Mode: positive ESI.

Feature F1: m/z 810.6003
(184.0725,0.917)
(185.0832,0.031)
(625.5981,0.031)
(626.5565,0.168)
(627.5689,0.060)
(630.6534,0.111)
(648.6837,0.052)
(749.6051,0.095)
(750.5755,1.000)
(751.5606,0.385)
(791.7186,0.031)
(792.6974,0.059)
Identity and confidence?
PC 38:4, C46H84NO8P, [M+H]+; phosphatidylcholine by its class-specific fragments. Retention 1251 s.
Assigned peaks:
  184.0725: C5H15NO4P+
  627.5689: C42H75O3+ (loss of C4H10NO5P)
  630.6534: C43H84NO+ (loss of C3HO7P)
  751.5606: C44H80O7P+ (loss of C2H5NO)

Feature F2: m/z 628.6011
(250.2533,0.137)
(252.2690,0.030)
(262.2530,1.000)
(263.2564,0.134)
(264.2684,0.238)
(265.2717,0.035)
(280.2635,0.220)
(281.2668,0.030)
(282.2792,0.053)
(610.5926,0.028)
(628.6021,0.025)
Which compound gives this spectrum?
The ion is C42H78NO2+. Confidence 1.00. Retention 1407 s.
Assigned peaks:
  250.2533: C17H32N+
  262.2530: C18H32N+
  264.2684: C18H34N+
  280.2635: C18H34NO+
  282.2792: C18H36NO+
  628.6021: precursor

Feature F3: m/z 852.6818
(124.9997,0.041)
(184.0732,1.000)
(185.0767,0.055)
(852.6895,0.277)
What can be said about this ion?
ether phosphatidylcholine; PC O-42:4; C50H94NO7P; [M+H]+. Retention 1425 s.
Assigned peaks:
  124.9997: C2H6O4P+
  184.0732: C5H15NO4P+
  852.6895: precursor

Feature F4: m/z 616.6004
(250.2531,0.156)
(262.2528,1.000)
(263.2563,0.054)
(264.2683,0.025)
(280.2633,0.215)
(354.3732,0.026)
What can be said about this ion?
The ion is C41H78NO2+. Confidence 0.99. Retention 1439 s.
Assigned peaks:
  250.2531: C17H32N+
  262.2528: C18H32N+
  280.2633: C18H34NO+

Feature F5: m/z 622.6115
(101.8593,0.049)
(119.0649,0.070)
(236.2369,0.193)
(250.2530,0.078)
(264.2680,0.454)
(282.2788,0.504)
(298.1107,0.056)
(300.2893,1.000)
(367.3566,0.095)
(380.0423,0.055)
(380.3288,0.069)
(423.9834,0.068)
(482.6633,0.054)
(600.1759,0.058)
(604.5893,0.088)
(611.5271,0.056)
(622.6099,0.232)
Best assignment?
Fragments are those of a ceramide. Mass fits Cer 40:1;O2, C40H79NO3, as [M+H]+. Retention 1460 s.
Assigned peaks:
  236.2369: C16H30N+
  250.2530: C17H32N+
  264.2680: C18H34N+
  282.2788: C18H36NO+
  300.2893: C18H38NO2+
  367.3566: C24H47O2+
  622.6099: precursor

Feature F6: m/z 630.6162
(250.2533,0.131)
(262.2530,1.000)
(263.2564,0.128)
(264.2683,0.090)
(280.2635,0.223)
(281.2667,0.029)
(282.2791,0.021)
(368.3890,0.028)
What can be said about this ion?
The ion is C42H80NO2+. Confidence 1.00. Retention 1465 s.
Assigned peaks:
  250.2533: C17H32N+
  262.2530: C18H32N+
  264.2683: C18H34N+
  280.2635: C18H34NO+

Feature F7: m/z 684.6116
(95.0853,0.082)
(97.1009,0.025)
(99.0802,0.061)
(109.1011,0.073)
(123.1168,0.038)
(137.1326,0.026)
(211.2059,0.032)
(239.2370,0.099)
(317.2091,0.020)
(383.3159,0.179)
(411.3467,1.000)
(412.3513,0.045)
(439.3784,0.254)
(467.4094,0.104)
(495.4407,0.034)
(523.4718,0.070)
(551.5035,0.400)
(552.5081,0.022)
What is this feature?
Level 3: TG 38:0 | C41H78O6 | [M+NH4]+. Retention 1514 s.
Assigned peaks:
  95.0853: C7H11+
  99.0802: C6H11O+
  109.1011: C8H13+
  239.2370: C16H31O+
  383.3159: C23H43O4+
  411.3467: C25H47O4+
  439.3784: C27H51O4+
  467.4094: C29H55O4+
  523.4718: C33H63O4+ (loss of C8H19NO2)
  551.5035: C35H67O4+ (loss of C6H15NO2)

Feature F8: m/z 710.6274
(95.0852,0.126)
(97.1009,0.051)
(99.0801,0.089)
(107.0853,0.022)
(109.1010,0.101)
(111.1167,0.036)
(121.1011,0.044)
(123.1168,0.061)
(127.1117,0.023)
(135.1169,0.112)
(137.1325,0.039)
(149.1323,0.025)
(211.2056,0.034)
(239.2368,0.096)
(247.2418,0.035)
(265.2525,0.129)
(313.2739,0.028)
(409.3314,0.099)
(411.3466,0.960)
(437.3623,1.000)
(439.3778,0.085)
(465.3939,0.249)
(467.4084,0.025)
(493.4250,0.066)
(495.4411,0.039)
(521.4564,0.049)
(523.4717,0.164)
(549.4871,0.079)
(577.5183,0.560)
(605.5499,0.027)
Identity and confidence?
Lipid: TG 40:1 (C43H80O6, [M+NH4]+). Retention 1519 s.
Assigned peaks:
  95.0852: C7H11+
  97.1009: C7H13+
  99.0801: C6H11O+
  109.1010: C8H13+
  121.1011: C9H13+
  123.1168: C9H15+
  135.1169: C10H15+
  239.2368: C16H31O+
  265.2525: C18H33O+
  409.3314: C25H45O4+
  411.3466: C25H47O4+
  437.3623: C27H49O4+
  439.3778: C27H51O4+
  465.3939: C29H53O4+
  493.4250: C31H57O4+
  521.4564: C33H61O4+ (loss of C10H23NO2)
  523.4717: C33H63O4+ (loss of C10H21NO2)
  549.4871: C35H65O4+ (loss of C8H19NO2)
  577.5183: C37H69O4+ (loss of C6H15NO2)

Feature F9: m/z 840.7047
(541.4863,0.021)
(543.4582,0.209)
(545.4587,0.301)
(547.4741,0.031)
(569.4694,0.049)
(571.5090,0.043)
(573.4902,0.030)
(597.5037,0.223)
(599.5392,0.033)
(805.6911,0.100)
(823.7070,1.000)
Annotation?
The ion is C53H94NO6+. Class: Glycerolipids. Confidence 0.92. Retention 1537 s.
Assigned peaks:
  571.5090: C38H67O3+
  805.6911: C53H91NO4+•
  823.7070: C53H93NO5+•

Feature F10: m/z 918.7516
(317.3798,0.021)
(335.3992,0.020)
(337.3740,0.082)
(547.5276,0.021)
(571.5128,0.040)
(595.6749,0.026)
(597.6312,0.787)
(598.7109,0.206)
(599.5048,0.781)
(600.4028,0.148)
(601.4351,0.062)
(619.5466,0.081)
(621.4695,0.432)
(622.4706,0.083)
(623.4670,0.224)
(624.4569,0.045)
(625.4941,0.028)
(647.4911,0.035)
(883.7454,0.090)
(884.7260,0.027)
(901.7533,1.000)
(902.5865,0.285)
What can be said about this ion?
The ion is C59H100NO6+. Confidence 0.97. Retention 1566 s.
Assigned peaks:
  597.6312: C43H81+
  599.5048: C39H67O4+
  619.5466: C43H71O2+
  623.4670: C40H63O5+
  901.7533: C59H99NO5+•

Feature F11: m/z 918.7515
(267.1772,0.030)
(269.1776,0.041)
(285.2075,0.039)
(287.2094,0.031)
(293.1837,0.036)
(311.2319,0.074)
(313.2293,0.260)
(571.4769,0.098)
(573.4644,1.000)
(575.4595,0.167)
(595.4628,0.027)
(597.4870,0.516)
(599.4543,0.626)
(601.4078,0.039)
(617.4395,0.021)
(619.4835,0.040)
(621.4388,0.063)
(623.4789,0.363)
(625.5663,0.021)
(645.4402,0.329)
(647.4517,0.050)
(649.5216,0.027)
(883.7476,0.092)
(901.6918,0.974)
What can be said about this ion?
The ion is C59H100NO6+. Confidence 0.95. Retention 1589 s.
Assigned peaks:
  573.4644: C40H61O2+
  597.4870: C39H65O4+
  599.4543: C37H61NO5+•

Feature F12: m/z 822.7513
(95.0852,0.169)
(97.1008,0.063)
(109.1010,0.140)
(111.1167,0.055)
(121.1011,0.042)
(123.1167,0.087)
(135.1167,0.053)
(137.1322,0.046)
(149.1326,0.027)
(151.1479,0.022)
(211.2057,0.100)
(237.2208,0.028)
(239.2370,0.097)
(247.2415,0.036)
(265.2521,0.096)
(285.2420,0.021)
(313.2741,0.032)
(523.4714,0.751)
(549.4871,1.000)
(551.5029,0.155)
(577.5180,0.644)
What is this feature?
[M+NH4]+ of TG 48:1, C51H96O6 (rule-based lipid annotation). Retention 1648 s.
Assigned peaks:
  95.0852: C7H11+
  97.1008: C7H13+
  109.1010: C8H13+
  111.1167: C8H15+
  121.1011: C9H13+
  123.1167: C9H15+
  135.1167: C10H15+
  137.1322: C10H17+
  211.2057: C14H27O+
  239.2370: C16H31O+
  265.2521: C18H33O+
  523.4714: C33H63O4+
  549.4871: C35H65O4+
  551.5029: C35H67O4+
  577.5180: C37H69O4+

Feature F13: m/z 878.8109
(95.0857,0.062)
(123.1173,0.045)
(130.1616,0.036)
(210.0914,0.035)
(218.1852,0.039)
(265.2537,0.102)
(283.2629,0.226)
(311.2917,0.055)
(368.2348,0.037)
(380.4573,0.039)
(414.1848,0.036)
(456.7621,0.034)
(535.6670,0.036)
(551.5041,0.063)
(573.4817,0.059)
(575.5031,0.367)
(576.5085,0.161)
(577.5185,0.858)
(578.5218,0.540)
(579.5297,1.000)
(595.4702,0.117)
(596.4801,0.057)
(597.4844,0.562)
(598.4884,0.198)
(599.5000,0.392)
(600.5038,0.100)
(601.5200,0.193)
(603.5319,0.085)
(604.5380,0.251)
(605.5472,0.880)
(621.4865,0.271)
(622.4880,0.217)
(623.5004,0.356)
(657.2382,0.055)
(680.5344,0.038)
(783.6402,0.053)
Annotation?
Lipid: TG 52:1 (C55H104O6, [M+NH4]+). Retention 1736 s.
Assigned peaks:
  95.0857: C7H11+
  123.1173: C9H15+
  283.2629: C18H35O2+
  551.5041: C35H67O4+
  577.5185: C37H69O4+

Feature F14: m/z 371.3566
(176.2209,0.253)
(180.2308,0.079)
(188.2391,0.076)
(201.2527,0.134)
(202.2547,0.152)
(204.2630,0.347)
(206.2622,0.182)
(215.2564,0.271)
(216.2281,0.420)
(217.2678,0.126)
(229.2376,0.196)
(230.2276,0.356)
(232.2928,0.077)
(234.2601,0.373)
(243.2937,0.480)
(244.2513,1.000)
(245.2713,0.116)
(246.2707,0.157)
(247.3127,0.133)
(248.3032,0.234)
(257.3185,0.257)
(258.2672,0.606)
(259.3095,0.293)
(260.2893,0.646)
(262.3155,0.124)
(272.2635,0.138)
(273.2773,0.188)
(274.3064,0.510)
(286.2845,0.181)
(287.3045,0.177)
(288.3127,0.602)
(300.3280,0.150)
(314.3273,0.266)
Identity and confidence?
Not annotated. Retention 1742 s.

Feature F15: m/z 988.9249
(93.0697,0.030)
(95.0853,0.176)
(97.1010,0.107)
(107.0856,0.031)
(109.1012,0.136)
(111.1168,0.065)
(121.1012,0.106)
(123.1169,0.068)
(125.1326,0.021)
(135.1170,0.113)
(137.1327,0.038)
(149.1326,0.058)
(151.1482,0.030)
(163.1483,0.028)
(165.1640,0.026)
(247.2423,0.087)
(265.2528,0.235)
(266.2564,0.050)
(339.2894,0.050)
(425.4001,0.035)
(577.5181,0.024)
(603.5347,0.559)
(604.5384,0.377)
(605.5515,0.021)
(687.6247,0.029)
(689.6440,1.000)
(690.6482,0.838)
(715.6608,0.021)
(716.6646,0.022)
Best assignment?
triacylglycerol; TG 60:2; C63H118O6; [M+NH4]+. Retention 1851 s.
Assigned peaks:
  95.0853: C7H11+
  97.1010: C7H13+
  109.1012: C8H13+
  111.1168: C8H15+
  121.1012: C9H13+
  123.1169: C9H15+
  135.1170: C10H15+
  149.1326: C11H17+
  247.2423: C18H31+
  265.2528: C18H33O+
  339.2894: C21H39O3+
  603.5347: C39H71O4+
  689.6440: C45H85O4+

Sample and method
Organism or sample type: Homo sapiens
Method: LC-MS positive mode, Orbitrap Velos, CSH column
Extract: modified Folch chloroform/methanol
Material: plasma
Dataset: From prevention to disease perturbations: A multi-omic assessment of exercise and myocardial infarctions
